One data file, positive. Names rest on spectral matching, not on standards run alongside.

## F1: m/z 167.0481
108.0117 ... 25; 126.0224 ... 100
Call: Ion formula C4H11N2O3S+; adduct and structure open. Elutes at 11.1 min. CE 53.
Assigned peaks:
  126.0224 C2H8NO3S+ loss of C2H3N
  108.0117 C2H6NO2S+ loss of C2H5NO

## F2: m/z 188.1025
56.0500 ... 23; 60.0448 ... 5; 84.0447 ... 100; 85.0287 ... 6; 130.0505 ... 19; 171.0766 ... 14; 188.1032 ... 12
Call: Ion C7H14N3O3+, likely [M+H]+ of C7H13N3O3; structure open. Class: Carboxylic acids and derivatives. Elutes at 11.0 min. CE 53.
Possible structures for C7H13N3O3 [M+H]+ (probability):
  CC(=N)NC(=O)CCC(N)C(=O)O (in silico) (16%)
  5-amino-2-(1-aminoethylideneamino)-5-oxopentanoic acid, CC(N)=NC(CCC(N)=O)C(=O)O (6%)
  N-acetyl-2-aminopentanediamide, CC(=O)NC(=O)C(N)CCC(N)=O (5%)
  CC(=O)NC(CCC(=N)N)C(=O)O (in silico) (4%)
  something else (69%)
Assigned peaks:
  188.1032 C7H14N3O3+ (precursor)
  171.0766 C7H11N2O3+ loss of NH3
  130.0505 C5H8NO3+ loss of C2H6N2
  85.0287 C4H5O2+
  84.0447 C4H6NO+
  60.0448 C2H6NO+
  56.0500 C3H6N+

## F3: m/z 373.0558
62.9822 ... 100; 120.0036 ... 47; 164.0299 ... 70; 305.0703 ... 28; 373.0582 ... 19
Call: Unassigned. Elutes at 11.3 min. CE 53.

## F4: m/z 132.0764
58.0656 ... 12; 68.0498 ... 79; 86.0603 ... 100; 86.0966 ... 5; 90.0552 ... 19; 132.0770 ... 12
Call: Tentative: Creatine (C4H9N3O2, [M+H]+), CN(CC(=O)O)C(=N)N, or a close isomer. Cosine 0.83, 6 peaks. Elutes at 11.3 min. CE 53.
Assigned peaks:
  132.0770 C4H10N3O2+ (precursor)
  90.0552 C3H8NO2+ loss of CH2N2
  58.0656 C3H8N+ loss of CH2N2O2

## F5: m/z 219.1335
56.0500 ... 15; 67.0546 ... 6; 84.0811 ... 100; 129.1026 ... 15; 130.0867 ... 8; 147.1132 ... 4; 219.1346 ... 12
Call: Ion C9H19N2O4+, likely [M+H]+ of C9H18N2O4; structure open. Class: Carboxylic acids and derivatives. Elutes at 11.2 min. CE 53.
Assigned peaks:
  219.1346 C9H19N2O4+ (precursor)
  147.1132 C6H15N2O2+ loss of C3H4O2
  130.0867 C6H12NO2+ loss of C3H7NO2
  129.1026 C6H13N2O+ loss of C3H6O3
  84.0811 C5H10N+
  67.0546 C5H7+
  56.0500 C3H6N+

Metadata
Species: Rattus norvegicus
Instrument: Thermo Q Exactive Orbitrap
Health: control (group housed)
Material: serum
Treatment: fluoxetine
Time: 3 weeks treatment
Dose: 15 mg/kg/day
This injection: group: Control
Project: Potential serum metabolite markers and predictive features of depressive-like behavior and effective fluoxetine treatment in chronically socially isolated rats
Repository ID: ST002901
